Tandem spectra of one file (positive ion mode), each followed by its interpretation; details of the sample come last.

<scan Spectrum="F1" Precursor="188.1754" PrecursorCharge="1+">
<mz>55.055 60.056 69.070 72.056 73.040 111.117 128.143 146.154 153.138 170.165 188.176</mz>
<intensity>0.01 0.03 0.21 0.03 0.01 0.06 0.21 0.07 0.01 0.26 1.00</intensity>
<label>"C4H7+" "" "C5H9+" "" "C2H5N2O+" "C8H15+ (loss of CH7N3O)" "C8H18N+ (loss of CH4N2O)" "C8H20NO+ (loss of CH2N2)" "C9H17N2+ (loss of H2O + NH3)" "C9H20N3+ (loss of H2O)" "C9H22N3O+ precursor"</label>
</scan>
Ion C9H22N3O+, likely [M+H]+ of C9H21N3O; structure open. (p = 0.99). Observed at 151 s.

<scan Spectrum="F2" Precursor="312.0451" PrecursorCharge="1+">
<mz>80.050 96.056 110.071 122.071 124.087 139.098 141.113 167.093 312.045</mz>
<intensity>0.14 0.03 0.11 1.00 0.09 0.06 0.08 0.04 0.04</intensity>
<label>"C5H6N+" "" "C5H8N3+" "C6H8N3+" "C6H10N3+" "C6H11N4+" "C6H13N4+" "C7H11N4O+" "C11H15BrN5O+ precursor"</label>
</scan>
Ion C11H15BrN5O+, likely [M+H]+ of C11H14BrN5O; structure open. Class: Carboxylic acids and derivatives. (p = 0.98). Observed at 110 s.

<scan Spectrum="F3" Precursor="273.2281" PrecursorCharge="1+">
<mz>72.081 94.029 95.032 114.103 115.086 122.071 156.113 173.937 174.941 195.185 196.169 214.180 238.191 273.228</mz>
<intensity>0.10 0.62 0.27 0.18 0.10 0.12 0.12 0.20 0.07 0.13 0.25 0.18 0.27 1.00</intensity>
<label>"C4H10N+" "C5H4NO+" "" "C5H12N3+" "C5H11N2O+" "C6H8N3+" "C7H14N3O+" "" "" "C12H23N2+ (loss of CH6N2O2)" "C12H22NO+ (loss of CH7N3O)" "C12H24NO2+ (loss of CH5N3)" "C13H24N3O+ (loss of H2O + NH3)" "C13H29N4O2+ precursor"</label>
</scan>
Ion C13H29N4O2+, likely [M+H]+ of C13H28N4O2; structure open. Class: Fatty Acyls. (p = 0.97). Observed at 147 s.
Structure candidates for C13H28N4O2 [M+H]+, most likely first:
- CCCCCC(O)CC(=O)NCCCCNC(=N)N (in silico), p=18%
- none of these, p=82%

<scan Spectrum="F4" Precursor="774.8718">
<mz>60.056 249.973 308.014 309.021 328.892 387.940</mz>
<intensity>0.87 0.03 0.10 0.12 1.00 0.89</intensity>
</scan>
No confident match or formula. Observed at 135 s.

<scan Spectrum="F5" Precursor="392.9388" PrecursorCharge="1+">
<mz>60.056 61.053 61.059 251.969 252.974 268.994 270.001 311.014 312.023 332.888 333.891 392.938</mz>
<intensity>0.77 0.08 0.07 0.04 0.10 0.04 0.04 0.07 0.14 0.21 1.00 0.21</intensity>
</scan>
Not annotated. Observed at 132 s.

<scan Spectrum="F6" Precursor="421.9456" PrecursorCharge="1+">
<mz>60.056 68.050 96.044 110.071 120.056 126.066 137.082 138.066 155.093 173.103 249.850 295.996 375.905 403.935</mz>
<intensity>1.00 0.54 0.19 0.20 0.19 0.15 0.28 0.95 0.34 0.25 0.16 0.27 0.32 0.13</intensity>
<label>"" "C4H6N+" "C5H6NO+" "C5H8N3+" "C6H6N3+" "C5H8N3O+" "C6H9N4+" "C6H8N3O+" "C6H11N4O+" "C6H13N4O2+" "C5H2Br2NO+" "" "" "C11H12Br2N5O2+ (loss of H2O)"</label>
</scan>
Ion C11H14Br2N5O3+, likely [M+H]+ of C11H13Br2N5O3; structure open. Class: Carboxylic acids and derivatives. (p = 0.98). Observed at 144 s.
Structure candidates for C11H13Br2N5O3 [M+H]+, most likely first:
- NC1=NC(O)(CCCNC(=O)c2cc(Br)c(Br)[nH]2)C(=O)N1, p=7%
- N=C1NC(=O)C(CC(O)CNC(=O)c2cc(Br)c(Br)[nH]2)N1 (in silico), p=4%
- none of these, p=89%

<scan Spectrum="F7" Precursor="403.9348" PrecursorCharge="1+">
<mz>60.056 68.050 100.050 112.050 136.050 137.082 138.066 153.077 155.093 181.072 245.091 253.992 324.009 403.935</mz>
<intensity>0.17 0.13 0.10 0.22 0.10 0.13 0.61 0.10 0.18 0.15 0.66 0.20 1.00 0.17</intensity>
<label>"" "C4H6N+" "C3H6N3O+" "C4H6N3O+" "C6H6N3O+" "C6H9N4+" "C6H8N3O+" "C6H9N4O+" "C6H11N4O+" "C7H9N4O2+" "" "C9H9BrN3O+" "C11H11BrN5O2+ (loss of HBr)" "C11H12Br2N5O2+ precursor"</label>
</scan>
Ion C11H12Br2N5O2+, likely [M+H]+ of C11H11Br2N5O2; structure open. (p = 0.99). Observed at 145 s.
Structure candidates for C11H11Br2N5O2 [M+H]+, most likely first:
- NC1=NC(CC2CNC(=O)c3cc(Br)c(Br)n32)C(=O)N1, p=18%
- Nc1nc(O)c(C2CCNC(=O)c3[nH]c(Br)c(Br)c32)[nH]1, p=11%
- NC1=NC(C=CCNC(=O)c2cc(Br)c(Br)[nH]2)C(=O)N1, p=3%
- none of these, p=68%

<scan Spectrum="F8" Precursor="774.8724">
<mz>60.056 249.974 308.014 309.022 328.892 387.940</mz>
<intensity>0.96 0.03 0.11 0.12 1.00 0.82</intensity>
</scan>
No annotation. Observed at 89 s.

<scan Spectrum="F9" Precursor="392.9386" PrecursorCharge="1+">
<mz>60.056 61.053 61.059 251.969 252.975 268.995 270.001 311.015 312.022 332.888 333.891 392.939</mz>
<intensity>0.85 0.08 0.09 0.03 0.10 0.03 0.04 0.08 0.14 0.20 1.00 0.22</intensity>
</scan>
No confident match or formula. Observed at 109 s.

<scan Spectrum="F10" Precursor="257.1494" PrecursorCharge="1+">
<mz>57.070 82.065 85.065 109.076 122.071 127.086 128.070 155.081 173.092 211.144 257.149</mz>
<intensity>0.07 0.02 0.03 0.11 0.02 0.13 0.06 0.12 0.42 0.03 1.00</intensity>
<label>"C4H9+" "C5H8N+" "C5H9O+" "C6H9N2+" "" "C6H11N2O+" "C6H10NO2+" "C7H11N2O2+" "C7H13N2O3+ (loss of C5H8O)" "C11H19N2O2+ (loss of CH2O2)" "C12H21N2O4+ precursor"</label>
</scan>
Ion C12H21N2O4+, likely [M+H]+ of C12H20N2O4; structure open. (p = 0.75). Observed at 106 s.

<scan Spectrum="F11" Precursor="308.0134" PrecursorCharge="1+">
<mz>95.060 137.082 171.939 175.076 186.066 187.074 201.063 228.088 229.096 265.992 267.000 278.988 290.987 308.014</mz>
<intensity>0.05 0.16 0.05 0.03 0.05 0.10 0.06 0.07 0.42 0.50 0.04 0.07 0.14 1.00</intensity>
<label>"C5H7N2+" "C6H9N4+" "C5H3BrNO+" "" "C10H8N3O+" "C10H9N3O+•" "" "C11H10N5O+ (loss of HBr)" "C11H11N5O+•" "C10H9BrN3O+ (loss of CH2N2)" "" "C10H8BrN4O+ (loss of CH3N)" "C11H8BrN4O+ (loss of NH3)" "C11H11BrN5O+ precursor"</label>
</scan>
Ion C11H11BrN5O+, likely [M+H]+ of C11H10BrN5O; structure open. (p = 0.94). Observed at 88 s.

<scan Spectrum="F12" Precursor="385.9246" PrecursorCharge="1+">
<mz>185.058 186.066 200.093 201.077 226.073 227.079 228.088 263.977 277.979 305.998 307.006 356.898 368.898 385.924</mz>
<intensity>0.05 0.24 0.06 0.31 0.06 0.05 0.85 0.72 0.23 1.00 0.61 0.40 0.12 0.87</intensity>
<label>"" "C10H8N3O+" "C10H10N5+" "C10H9N4O+" "" "" "" "C10H7BrN3O+" "C10H7BrN4O+•" "C11H9BrN5O+ (loss of HBr)" "C11H10BrN5O+•" "C10H7Br2N4O+ (loss of CH3N)" "C11H7Br2N4O+ (loss of NH3)" "C11H10Br2N5O+ precursor"</label>
</scan>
Ion C11H10Br2N5O+, likely [M+H]+ of C11H9Br2N5O; structure open. Class: Pyrroloazepines. (p = 0.99). Observed at 150 s.
Structure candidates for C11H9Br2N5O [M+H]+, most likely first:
- Stevensine, Nc1nc(C2=CCNC(=O)c3[nH]c(Br)c(Br)c32)c[nH]1, p=17%
- N=c1[nH]cc(C2=CCNC(=O)c3[nH]cc(Br)c32)n1Br, p=7%
- none of these, p=76%

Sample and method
Source given for the study: environmental samples
Instrument: Q Exactive
Method: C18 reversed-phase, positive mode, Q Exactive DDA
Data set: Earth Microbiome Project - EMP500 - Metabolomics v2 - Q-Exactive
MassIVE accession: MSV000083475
